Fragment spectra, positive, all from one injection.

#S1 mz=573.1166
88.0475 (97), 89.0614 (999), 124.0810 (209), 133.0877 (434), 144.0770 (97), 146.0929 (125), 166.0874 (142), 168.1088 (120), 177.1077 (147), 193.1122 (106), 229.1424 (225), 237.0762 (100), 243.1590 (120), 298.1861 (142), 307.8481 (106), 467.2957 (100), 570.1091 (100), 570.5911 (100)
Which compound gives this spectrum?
Not annotated. It comes off at 253 s.

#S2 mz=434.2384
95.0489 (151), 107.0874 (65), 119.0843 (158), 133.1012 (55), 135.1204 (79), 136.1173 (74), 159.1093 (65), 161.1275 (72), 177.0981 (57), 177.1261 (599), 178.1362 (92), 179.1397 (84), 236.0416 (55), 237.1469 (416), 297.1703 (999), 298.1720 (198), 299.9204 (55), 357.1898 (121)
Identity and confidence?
Likely formula C20H32O9 ([M+NH4]+, ion C20H36NO9+). Confidence 0.93. It comes off at 282 s.
Peaks:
- 95.0489 C6H7O+
- 119.0843 C9H11+
- 177.1261 C12H17O+
- 237.1469 C14H21O3+ (loss of C6H15NO6)
- 297.1703 C16H25O5+ (loss of C4H11NO4)
- 357.1898 C18H29O7+ (loss of C2H7NO2)

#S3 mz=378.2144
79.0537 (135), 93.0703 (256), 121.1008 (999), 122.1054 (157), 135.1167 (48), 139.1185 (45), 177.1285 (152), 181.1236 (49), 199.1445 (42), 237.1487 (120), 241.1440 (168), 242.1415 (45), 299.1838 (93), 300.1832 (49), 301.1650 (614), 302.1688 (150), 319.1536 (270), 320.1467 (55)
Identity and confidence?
Likely formula C17H28O8 ([M+NH4]+, ion C17H32NO8+). Likely class: Carboxylic acids and derivatives. Confidence 0.95. It comes off at 284 s.
Possible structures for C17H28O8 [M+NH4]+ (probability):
- [5-acetyloxy-3,3-bis(2-acetyloxyethyl)pentyl] acetate, CC(=O)OCCC(CCOC(C)=O)(CCOC(C)=O)CCOC(C)=O: 14%
- 4,6,8-triacetyloxynonan-2-yl acetate, CC(=O)OC(C)CC(CC(CC(C)OC(C)=O)OC(C)=O)OC(C)=O: 11%
- [(2R,3R,4R,5S)-3,4,5-triacetyloxynonan-2-yl] acetate, CCCCC(OC(C)=O)C(OC(C)=O)C(OC(C)=O)C(C)OC(C)=O: 6%
- CC(=O)OCC(CCCCCC(COC(C)=O)OC(C)=O)OC(C)=O (in silico): 3%
- not listed: 66%
Peaks:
- 79.0537 C6H7+
- 93.0703 C7H9+
- 121.1008 C9H13+
- 135.1167 C10H15+
- 237.1487 C14H21O3+ (loss of C3H11NO5)
- 241.1440 C13H21O4+ (loss of C4H11NO4)
- 299.1838 C16H27O5+ (loss of CH5NO3)
- 301.1650 C15H25O6+ (loss of C2H7NO2)

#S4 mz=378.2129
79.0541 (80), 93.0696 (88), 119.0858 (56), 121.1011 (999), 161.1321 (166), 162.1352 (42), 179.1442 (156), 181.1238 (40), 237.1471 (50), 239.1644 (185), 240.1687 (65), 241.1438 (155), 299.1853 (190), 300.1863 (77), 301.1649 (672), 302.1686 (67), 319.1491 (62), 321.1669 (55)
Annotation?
Likely formula C17H28O8 ([M+NH4]+, ion C17H32NO8+). Confidence 0.96. It comes off at 285 s.
Possible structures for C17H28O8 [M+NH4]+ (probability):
- [5-acetyloxy-3,3-bis(2-acetyloxyethyl)pentyl] acetate, CC(=O)OCCC(CCOC(C)=O)(CCOC(C)=O)CCOC(C)=O: 14%
- 4,6,8-triacetyloxynonan-2-yl acetate, CC(=O)OC(C)CC(CC(CC(C)OC(C)=O)OC(C)=O)OC(C)=O: 11%
- [(2R,3R,4R,5S)-3,4,5-triacetyloxynonan-2-yl] acetate, CCCCC(OC(C)=O)C(OC(C)=O)C(OC(C)=O)C(C)OC(C)=O: 6%
- CC(=O)OCC(CCCCCC(COC(C)=O)OC(C)=O)OC(C)=O (in silico): 3%
- not listed: 66%
Peaks:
- 79.0541 C6H7+
- 93.0696 C7H9+
- 119.0858 C9H11+
- 121.1011 C9H13+
- 161.1321 C12H17+
- 237.1471 C14H21O3+ (loss of C3H11NO5)
- 239.1644 C14H23O3+ (loss of C3H9NO5)
- 241.1438 C13H21O4+ (loss of C4H11NO4)
- 299.1853 C16H27O5+ (loss of CH5NO3)
- 301.1649 C15H25O6+ (loss of C2H7NO2)

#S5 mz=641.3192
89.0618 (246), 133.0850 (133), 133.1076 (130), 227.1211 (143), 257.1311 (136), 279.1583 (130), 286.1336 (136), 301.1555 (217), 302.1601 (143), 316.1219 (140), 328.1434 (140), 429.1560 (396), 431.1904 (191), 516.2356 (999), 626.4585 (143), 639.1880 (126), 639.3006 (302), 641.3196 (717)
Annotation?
Unassigned. It comes off at 286 s.

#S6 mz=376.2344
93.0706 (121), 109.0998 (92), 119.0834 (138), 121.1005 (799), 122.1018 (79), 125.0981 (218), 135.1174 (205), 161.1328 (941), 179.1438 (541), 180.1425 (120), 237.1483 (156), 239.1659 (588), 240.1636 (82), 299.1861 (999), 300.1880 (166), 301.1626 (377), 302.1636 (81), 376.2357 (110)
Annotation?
Composition C18H34NO7+; not identified further. Confidence 0.99. It comes off at 287 s.
Peaks:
- 93.0706 C7H9+
- 121.1005 C9H13+
- 135.1174 C10H15+
- 161.1328 C12H17+
- 179.1438 C12H19O+ (loss of C6H15NO6)
- 239.1659 C17H21N+•
- 299.1861 C16H27O5+ (loss of C2H7NO2)
- 301.1626 C15H25O6+ (loss of C3H9NO)
- 376.2357 precursor

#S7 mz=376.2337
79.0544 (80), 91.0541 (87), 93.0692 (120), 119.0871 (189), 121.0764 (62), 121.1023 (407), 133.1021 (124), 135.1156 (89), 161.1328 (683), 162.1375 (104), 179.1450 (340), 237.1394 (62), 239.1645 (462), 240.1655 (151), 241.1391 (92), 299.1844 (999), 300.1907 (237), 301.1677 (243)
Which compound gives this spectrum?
Likely formula C18H30O7 ([M+NH4]+, ion C18H34NO7+). Confidence 0.95. It comes off at 288 s.
Peaks:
- 79.0544 C6H7+
- 91.0541 C7H7+
- 93.0692 C7H9+
- 135.1156 C10H15+
- 161.1328 C12H17+
- 239.1645 C14H23O3+ (loss of C4H11NO4)
- 299.1844 C16H27O5+ (loss of C2H7NO2)

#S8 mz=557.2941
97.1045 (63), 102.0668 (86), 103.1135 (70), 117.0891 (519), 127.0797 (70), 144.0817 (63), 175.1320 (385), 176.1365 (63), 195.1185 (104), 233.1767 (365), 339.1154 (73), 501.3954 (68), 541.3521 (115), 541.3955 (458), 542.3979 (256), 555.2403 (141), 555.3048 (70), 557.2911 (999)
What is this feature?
Not annotated. It comes off at 291 s.

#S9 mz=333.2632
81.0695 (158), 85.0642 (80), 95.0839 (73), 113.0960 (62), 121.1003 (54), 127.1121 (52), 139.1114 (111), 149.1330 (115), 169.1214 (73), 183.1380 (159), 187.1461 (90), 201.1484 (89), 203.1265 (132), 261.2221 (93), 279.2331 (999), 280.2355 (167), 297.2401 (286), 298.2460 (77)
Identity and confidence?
Likely formula C18H36O5 ([M+H]+, ion C18H37O5+). Likely class: Fatty Acyls. Confidence 0.95. It comes off at 292 s.
Possible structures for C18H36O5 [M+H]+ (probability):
- 10,11,12-trihydroxyoctadecanoic acid, CCCCCCC(O)C(O)C(O)CCCCCCCCC(=O)O: 9%
- 9,11,12-trihydroxyoctadecanoic acid, CCCCCCC(O)C(O)CC(O)CCCCCCCC(=O)O: 4%
- 9,10,12-trihydroxyoctadecanoic acid, CCCCCCC(O)CC(O)C(O)CCCCCCCC(=O)O: 4%
- Isophloionolic acid, O=C(O)CCCCCCCC(O)C(O)CCCCCCCCO: 3%
- not listed: 80%
Peaks:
- 81.0695 C6H9+
- 85.0642 C5H9O+
- 113.0960 C7H13O+
- 121.1003 C9H13+
- 127.1121 C8H15O+
- 139.1114 C9H15O+ (loss of C9H22O4)
- 149.1330 C11H17+ (loss of C7H20O5)
- 169.1214 C10H17O2+ (loss of C8H20O3)
- 183.1380 C11H19O2+ (loss of C7H18O3)
- 201.1484 C11H21O3+ (loss of C7H16O2)
- 203.1265 C10H19O4+ (loss of C8H18O)
- 261.2221 C18H29O+ (loss of H8O4)
- 279.2331 C18H31O2+ (loss of 3 H2O)
- 297.2401 C18H33O3+ (loss of 2 H2O)

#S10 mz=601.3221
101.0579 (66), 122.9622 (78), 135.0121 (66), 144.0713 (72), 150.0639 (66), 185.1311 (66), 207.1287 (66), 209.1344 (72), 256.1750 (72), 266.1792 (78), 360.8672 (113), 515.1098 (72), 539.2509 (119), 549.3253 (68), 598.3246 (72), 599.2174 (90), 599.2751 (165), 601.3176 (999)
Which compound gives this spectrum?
Unassigned. It comes off at 292 s.

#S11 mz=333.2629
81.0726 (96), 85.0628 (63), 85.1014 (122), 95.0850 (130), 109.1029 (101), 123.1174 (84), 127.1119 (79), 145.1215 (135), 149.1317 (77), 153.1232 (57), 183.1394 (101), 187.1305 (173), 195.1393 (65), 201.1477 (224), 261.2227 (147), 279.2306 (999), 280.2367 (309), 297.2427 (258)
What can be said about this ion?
Likely formula C18H36O5 ([M+H]+, ion C18H37O5+). Likely class: Fatty Acyls. Confidence 0.96. It comes off at 293 s.
Possible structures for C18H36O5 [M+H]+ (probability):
- 10,11,12-trihydroxyoctadecanoic acid, CCCCCCC(O)C(O)C(O)CCCCCCCCC(=O)O: 9%
- 9,11,12-trihydroxyoctadecanoic acid, CCCCCCC(O)C(O)CC(O)CCCCCCCC(=O)O: 4%
- 9,10,12-trihydroxyoctadecanoic acid, CCCCCCC(O)CC(O)C(O)CCCCCCCC(=O)O: 4%
- Isophloionolic acid, O=C(O)CCCCCCCC(O)C(O)CCCCCCCCO: 3%
- not listed: 80%
Peaks:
- 85.1014 C6H13+
- 95.0850 C7H11+
- 123.1174 C9H15+
- 127.1119 C8H15O+
- 145.1215 C8H17O2+ (loss of C10H20O3)
- 149.1317 C11H17+ (loss of C7H20O5)
- 201.1477 C11H21O3+ (loss of C7H16O2)
- 279.2306 C18H31O2+ (loss of 3 H2O)
- 297.2427 C18H33O3+ (loss of 2 H2O)

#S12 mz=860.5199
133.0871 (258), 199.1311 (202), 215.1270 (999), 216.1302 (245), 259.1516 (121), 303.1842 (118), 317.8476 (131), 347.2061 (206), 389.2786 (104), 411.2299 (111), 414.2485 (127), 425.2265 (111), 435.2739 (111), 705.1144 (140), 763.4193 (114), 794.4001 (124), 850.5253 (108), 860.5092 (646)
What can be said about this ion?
No confident match or formula. It comes off at 296 s.

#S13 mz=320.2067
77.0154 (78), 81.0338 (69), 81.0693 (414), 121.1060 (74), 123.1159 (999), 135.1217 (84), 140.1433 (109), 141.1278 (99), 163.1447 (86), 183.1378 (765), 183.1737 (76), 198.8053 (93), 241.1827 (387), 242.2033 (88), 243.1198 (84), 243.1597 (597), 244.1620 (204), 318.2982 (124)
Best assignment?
Likely formula C15H26O6 ([M+NH4]+, ion C15H30NO6+). Confidence 0.93. It comes off at 303 s.
Peaks:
- 81.0338 C5H5O+
- 81.0693 C6H9+
- 123.1159 C9H15+ (loss of C6H15NO6)
- 141.1278 C9H17O+ (loss of C6H13NO5)
- 183.1378 C11H19O2+ (loss of C4H11NO4)
- 183.1737 C12H23O+ (loss of C3H7NO5)
- 243.1597 C13H23O4+ (loss of C2H7NO2)

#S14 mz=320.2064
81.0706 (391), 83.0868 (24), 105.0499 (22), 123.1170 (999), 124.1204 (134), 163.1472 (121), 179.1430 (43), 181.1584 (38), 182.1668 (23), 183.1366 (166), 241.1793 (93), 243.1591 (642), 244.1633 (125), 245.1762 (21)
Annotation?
Likely formula C15H26O6 ([M+NH4]+, ion C15H30NO6+). Confidence 0.98. It comes off at 307 s.
Peaks:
- 81.0706 C6H9+
- 123.1170 C9H15+ (loss of C6H15NO6)
- 163.1472 C12H19+ (loss of C3H11NO6)
- 179.1430 C12H19O+ (loss of C3H11NO5)
- 183.1366 C11H19O2+ (loss of C4H11NO4)
- 241.1793 C14H25O3+ (loss of CH5NO3)
- 243.1591 C13H23O4+ (loss of C2H7NO2)

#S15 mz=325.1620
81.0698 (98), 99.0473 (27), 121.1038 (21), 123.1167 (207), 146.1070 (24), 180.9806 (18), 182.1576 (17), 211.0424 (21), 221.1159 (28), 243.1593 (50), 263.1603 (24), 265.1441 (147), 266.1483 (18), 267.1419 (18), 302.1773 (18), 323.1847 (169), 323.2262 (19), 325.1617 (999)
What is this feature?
Likely formula C15H26O6 ([M+Na]+, ion C15H26NaO6+). Confidence 0.93. It comes off at 307 s.
Possible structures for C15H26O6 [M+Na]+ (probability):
- 2,2-bis(acetyloxymethyl)heptyl acetate, CCCCCC(COC(C)=O)(COC(C)=O)COC(C)=O: 8%
- (3,6-diacetyloxy-2,4-dimethylheptyl) acetate, CC(=O)OCC(C)C(OC(C)=O)C(C)CC(C)OC(C)=O: 8%
- not listed: 84%
Peaks:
- 81.0698 C6H9+
- 123.1167 C9H15+
- 221.1159 C13H17O3+ (loss of C2H9NaO3)
- 243.1593 C13H23O4+ (loss of C2H3NaO2)
- 263.1603 C14H24NaO3+ (loss of CH2O3)
- 265.1441 C15H21O4+ (loss of H5NaO2)
- 325.1617 precursor

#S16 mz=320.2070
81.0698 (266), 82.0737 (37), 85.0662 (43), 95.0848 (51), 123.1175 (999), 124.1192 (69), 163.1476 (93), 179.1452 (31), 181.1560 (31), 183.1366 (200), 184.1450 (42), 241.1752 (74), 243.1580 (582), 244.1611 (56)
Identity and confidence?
Likely formula C15H26O6 ([M+NH4]+, ion C15H30NO6+). Confidence 0.99. It comes off at 308 s.
Peaks:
- 81.0698 C6H9+
- 95.0848 C7H11+
- 123.1175 C9H15+ (loss of C6H15NO6)
- 163.1476 C12H19+ (loss of C3H11NO6)
- 183.1366 C11H19O2+ (loss of C4H11NO4)
- 243.1580 C13H23O4+ (loss of C2H7NO2)

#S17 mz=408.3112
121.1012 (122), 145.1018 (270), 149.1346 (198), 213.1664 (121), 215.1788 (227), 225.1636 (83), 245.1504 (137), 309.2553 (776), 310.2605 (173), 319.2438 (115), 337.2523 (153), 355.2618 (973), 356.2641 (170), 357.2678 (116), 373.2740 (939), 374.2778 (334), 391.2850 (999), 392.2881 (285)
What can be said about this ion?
Composition C24H42NO4+; not identified further. Confidence 1.00. It comes off at 309 s.
Peaks:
- 121.1012 C9H13+
- 145.1018 C11H13+
- 215.1788 C16H23+ (loss of C8H19NO4)
- 309.2553 C23H33+ (loss of CH9NO4)
- 337.2523 C24H33O+ (loss of H9NO3)
- 355.2618 C24H35O2+ (loss of 2 H2O + NH3)
- 373.2740 C24H37O3+ (loss of H2O + NH3)
- 391.2850 C24H39O4+ (loss of NH3)

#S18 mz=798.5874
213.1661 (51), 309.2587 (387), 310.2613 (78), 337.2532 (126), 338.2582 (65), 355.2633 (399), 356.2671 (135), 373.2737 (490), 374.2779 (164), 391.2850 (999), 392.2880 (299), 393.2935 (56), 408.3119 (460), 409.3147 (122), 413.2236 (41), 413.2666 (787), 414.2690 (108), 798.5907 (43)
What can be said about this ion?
Composition C48H80NO8+; not identified further. This ion alone may not settle the call. Confidence 0.93. It comes off at 310 s.
Peaks:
- 309.2587 C23H33+
- 337.2532 C24H33O+
- 355.2633 C24H35O2+
- 373.2737 C24H37O3+
- 391.2850 C24H39O4+
- 408.3119 C24H42NO4+
- 413.2236 C32H29+
- 413.2666 C26H37O4+
- 798.5907 precursor

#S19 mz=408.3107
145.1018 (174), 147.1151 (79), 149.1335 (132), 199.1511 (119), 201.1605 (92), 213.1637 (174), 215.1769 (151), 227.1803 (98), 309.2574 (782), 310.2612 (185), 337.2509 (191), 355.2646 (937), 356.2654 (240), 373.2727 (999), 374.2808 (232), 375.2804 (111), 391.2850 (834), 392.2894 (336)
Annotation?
Composition C24H42NO4+; not identified further. Likely class: Steroids and steroid derivatives. Confidence 1.00. May be an in-source fragment of S18. It comes off at 310 s.
Peaks:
- 145.1018 C11H13+
- 213.1637 C16H21+ (loss of C8H21NO4)
- 309.2574 C23H33+ (loss of CH9NO4)
- 337.2509 C24H33O+ (loss of H9NO3)
- 355.2646 C24H35O2+ (loss of 2 H2O + NH3)
- 373.2727 C24H37O3+ (loss of H2O + NH3)
- 374.2808 C24H38O3+•
- 391.2850 C24H39O4+ (loss of NH3)

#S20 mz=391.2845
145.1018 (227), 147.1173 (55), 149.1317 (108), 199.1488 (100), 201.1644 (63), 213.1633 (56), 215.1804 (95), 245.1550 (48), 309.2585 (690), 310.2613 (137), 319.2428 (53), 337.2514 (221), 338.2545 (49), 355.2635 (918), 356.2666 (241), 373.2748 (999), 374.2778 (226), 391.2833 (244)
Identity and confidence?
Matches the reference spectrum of 12-Ketolithocholic acid. Formula C24H38O4, ion [M+H]+, structure CC(CCC(=O)O)C1CCC2C3CCC4CC(O)CCC4(C)C3CC(=O)C12C. Possibly an in-source product of S17. It comes off at 311 s.
Peaks:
- 145.1018 C11H13+
- 149.1317 C11H17+
- 199.1488 C15H19+ (loss of C9H20O4)
- 201.1644 C15H21+ (loss of C9H18O4)
- 213.1633 C16H21+ (loss of C8H18O4)
- 309.2585 C23H33+ (loss of CH6O4)
- 319.2428 C24H31+ (loss of H8O4)
- 337.2514 C24H33O+ (loss of 3 H2O)
- 355.2635 C24H35O2+ (loss of 2 H2O)
- 373.2748 C24H37O3+ (loss of H2O)
- 391.2833 precursor

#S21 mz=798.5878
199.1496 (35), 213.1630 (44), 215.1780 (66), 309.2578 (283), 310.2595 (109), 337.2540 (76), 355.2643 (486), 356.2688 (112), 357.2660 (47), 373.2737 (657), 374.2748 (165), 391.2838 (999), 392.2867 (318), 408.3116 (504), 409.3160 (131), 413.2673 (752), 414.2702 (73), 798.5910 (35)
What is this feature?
Composition C48H80NO8+; not identified further. This ion alone may not settle the call. Confidence 0.92. It comes off at 311 s.
Peaks:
- 213.1630 C16H21+
- 215.1780 C16H23+
- 309.2578 C23H33+
- 337.2540 C24H33O+
- 355.2643 C24H35O2+
- 373.2737 C24H37O3+
- 391.2838 C24H39O4+
- 408.3116 C24H42NO4+
- 413.2673 C26H37O4+
- 798.5910 precursor

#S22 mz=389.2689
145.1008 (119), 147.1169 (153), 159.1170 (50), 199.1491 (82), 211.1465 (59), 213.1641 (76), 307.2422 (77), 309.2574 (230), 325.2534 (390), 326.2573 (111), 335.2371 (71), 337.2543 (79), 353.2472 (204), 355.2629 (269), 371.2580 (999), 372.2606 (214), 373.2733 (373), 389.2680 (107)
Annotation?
Composition C24H37O4+; not identified further. Confidence 1.00. It comes off at 313 s.
Peaks:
- 145.1008 C11H13+
- 147.1169 C11H15+
- 159.1170 C12H15+
- 211.1465 C16H19+ (loss of C8H18O4)
- 213.1641 C16H21+ (loss of C8H16O4)
- 307.2422 C23H31+ (loss of CH6O4)
- 309.2574 C23H33+ (loss of CH4O4)
- 325.2534 C23H33O+ (loss of CH2O2 + H2O)
- 335.2371 C24H31O+ (loss of 3 H2O)
- 353.2472 C24H33O2+ (loss of 2 H2O)
- 371.2580 C24H35O3+ (loss of H2O)
- 389.2680 precursor

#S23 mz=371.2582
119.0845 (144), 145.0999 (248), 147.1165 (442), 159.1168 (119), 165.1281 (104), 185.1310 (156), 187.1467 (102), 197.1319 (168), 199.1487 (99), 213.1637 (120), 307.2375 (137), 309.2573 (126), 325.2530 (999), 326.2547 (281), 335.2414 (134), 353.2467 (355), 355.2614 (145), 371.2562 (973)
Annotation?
Composition C24H35O3+; not identified further. Possibly formed in the source. Confidence 1.00. It comes off at 313 s.
Peaks:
- 119.0845 C9H11+
- 145.0999 C11H13+
- 147.1165 C11H15+
- 159.1168 C12H15+
- 165.1281 C11H17O+
- 185.1310 C14H17+ (loss of C10H18O3)
- 187.1467 C14H19+ (loss of C10H16O3)
- 197.1319 C15H17+ (loss of C9H18O3)
- 199.1487 C15H19+ (loss of C9H16O3)
- 213.1637 C16H21+ (loss of C8H14O3)
- 309.2573 C23H33+ (loss of CH2O3)
- 325.2530 C23H33O+ (loss of CH2O2)
- 353.2467 C24H33O2+ (loss of H2O)
- 371.2562 precursor

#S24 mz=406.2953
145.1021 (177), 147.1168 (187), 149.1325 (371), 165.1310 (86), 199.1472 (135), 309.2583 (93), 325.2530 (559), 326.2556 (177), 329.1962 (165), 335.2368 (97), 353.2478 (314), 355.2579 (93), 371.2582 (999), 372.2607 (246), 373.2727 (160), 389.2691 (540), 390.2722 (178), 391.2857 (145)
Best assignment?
Likely formula C24H36O4 ([M+NH4]+, ion C24H40NO4+). Confidence 0.97. It comes off at 313 s.
Possible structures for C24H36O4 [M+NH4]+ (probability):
- 3,12-Diketocholanic acid, CC(CCC(=O)O)C1CCC2C3CCC4CC(=O)CCC4(C)C3CC(=O)C12C: 40%
- 3,7-Diketocholanic acid, CC(CCC(=O)O)C1CCC2C3C(=O)CC4CC(=O)CCC4(C)C3CCC12C: 3%
- not listed: 57%
Peaks:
- 147.1168 C11H15+
- 149.1325 C11H17+
- 199.1472 C15H19+
- 309.2583 C23H33+ (loss of CH7NO4)
- 325.2530 C23H33O+ (loss of CH7NO3)
- 335.2368 C24H31O+ (loss of H9NO3)
- 353.2478 C24H33O2+ (loss of 2 H2O + NH3)
- 371.2582 C24H35O3+ (loss of H2O + NH3)
- 389.2691 C24H37O4+ (loss of NH3)

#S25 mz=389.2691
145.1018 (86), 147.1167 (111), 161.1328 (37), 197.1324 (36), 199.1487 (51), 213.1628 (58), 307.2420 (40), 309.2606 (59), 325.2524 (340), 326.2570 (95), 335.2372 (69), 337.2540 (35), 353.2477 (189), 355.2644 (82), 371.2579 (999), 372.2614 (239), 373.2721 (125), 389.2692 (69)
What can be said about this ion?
Composition C24H37O4+; not identified further. Confidence 1.00. It comes off at 314 s.
Peaks:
- 145.1018 C11H13+
- 147.1167 C11H15+
- 199.1487 C15H19+ (loss of C9H18O4)
- 213.1628 C16H21+ (loss of C8H16O4)
- 325.2524 C23H33O+ (loss of CH2O2 + H2O)
- 335.2372 C24H31O+ (loss of 3 H2O)
- 353.2477 C24H33O2+ (loss of 2 H2O)
- 371.2579 C24H35O3+ (loss of H2O)
- 389.2692 precursor

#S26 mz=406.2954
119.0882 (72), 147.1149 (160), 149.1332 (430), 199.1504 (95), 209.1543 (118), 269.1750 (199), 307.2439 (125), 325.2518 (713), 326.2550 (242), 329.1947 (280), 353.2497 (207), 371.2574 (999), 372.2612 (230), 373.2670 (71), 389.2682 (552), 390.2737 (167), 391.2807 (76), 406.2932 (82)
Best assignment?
Likely formula C24H36O4 ([M+NH4]+, ion C24H40NO4+). Likely class: Steroids and steroid derivatives. Confidence 0.96. It comes off at 314 s.
Possible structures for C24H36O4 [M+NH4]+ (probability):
- 3,12-Diketocholanic acid, CC(CCC(=O)O)C1CCC2C3CCC4CC(=O)CCC4(C)C3CC(=O)C12C: 40%
- 3,7-Diketocholanic acid, CC(CCC(=O)O)C1CCC2C3C(=O)CC4CC(=O)CCC4(C)C3CCC12C: 3%
- not listed: 57%
Peaks:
- 149.1332 C11H17+
- 209.1543 C13H21O2+ (loss of C11H19NO2)
- 269.1750 C15H25O4+ (loss of C9H15N)
- 325.2518 C23H33O+ (loss of CH7NO3)
- 371.2574 C24H35O3+ (loss of H2O + NH3)
- 389.2682 C24H37O4+ (loss of NH3)
- 406.2932 precursor

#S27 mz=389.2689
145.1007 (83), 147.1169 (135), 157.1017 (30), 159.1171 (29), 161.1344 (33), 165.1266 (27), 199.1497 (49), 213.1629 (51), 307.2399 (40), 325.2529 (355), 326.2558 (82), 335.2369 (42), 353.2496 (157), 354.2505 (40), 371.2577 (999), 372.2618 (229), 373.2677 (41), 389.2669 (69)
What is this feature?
Composition C24H37O4+; not identified further. Confidence 1.00. It comes off at 315 s.
Peaks:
- 145.1007 C11H13+
- 147.1169 C11H15+
- 213.1629 C16H21+ (loss of C8H16O4)
- 325.2529 C23H33O+ (loss of CH2O2 + H2O)
- 335.2369 C24H31O+ (loss of 3 H2O)
- 371.2577 C24H35O3+ (loss of H2O)
- 389.2669 precursor

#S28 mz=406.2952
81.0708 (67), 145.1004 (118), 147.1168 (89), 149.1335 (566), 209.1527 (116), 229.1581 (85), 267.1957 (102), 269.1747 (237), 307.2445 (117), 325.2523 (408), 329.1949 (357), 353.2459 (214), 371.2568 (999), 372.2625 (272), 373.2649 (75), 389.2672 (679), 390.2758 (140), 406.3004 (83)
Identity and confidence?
Likely formula C24H36O4 ([M+NH4]+, ion C24H40NO4+). Confidence 0.96. It comes off at 315 s.
Possible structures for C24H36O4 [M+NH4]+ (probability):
- 3,12-Diketocholanic acid, CC(CCC(=O)O)C1CCC2C3CCC4CC(=O)CCC4(C)C3CC(=O)C12C: 40%
- 3,7-Diketocholanic acid, CC(CCC(=O)O)C1CCC2C3C(=O)CC4CC(=O)CCC4(C)C3CCC12C: 3%
- not listed: 57%
Peaks:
- 145.1004 C11H13+
- 147.1168 C11H15+
- 209.1527 C13H21O2+ (loss of C11H19NO2)
- 229.1581 C16H21O+ (loss of C8H19NO3)
- 267.1957 C16H27O3+ (loss of C8H13NO)
- 269.1747 C15H25O4+ (loss of C9H15N)
- 325.2523 C23H33O+ (loss of CH7NO3)
- 353.2459 C24H33O2+ (loss of 2 H2O + NH3)
- 371.2568 C24H35O3+ (loss of H2O + NH3)
- 389.2672 C24H37O4+ (loss of NH3)
- 390.2758 C24H38O4+•

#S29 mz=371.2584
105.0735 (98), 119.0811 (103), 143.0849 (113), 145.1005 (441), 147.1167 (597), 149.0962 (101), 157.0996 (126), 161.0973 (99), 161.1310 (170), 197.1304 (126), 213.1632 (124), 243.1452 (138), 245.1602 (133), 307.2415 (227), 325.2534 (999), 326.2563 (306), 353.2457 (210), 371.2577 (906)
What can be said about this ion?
Composition C24H35O3+; not identified further. Possibly formed in the source. Confidence 1.00. It comes off at 316 s.
Peaks:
- 143.0849 C11H11+
- 145.1005 C11H13+
- 147.1167 C11H15+
- 149.0962 C10H13O+
- 213.1632 C16H21+ (loss of C8H14O3)
- 307.2415 C23H31+ (loss of CH2O2 + H2O)
- 325.2534 C23H33O+ (loss of CH2O2)
- 353.2457 C24H33O2+ (loss of H2O)
- 371.2577 precursor

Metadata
Organism or sample type: Homo sapiens
MS platform: maXis
Study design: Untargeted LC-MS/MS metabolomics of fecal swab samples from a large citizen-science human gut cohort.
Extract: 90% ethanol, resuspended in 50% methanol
Material: feces
Clinical group: healthy
Study: AmericanGut3K dataset
Accession: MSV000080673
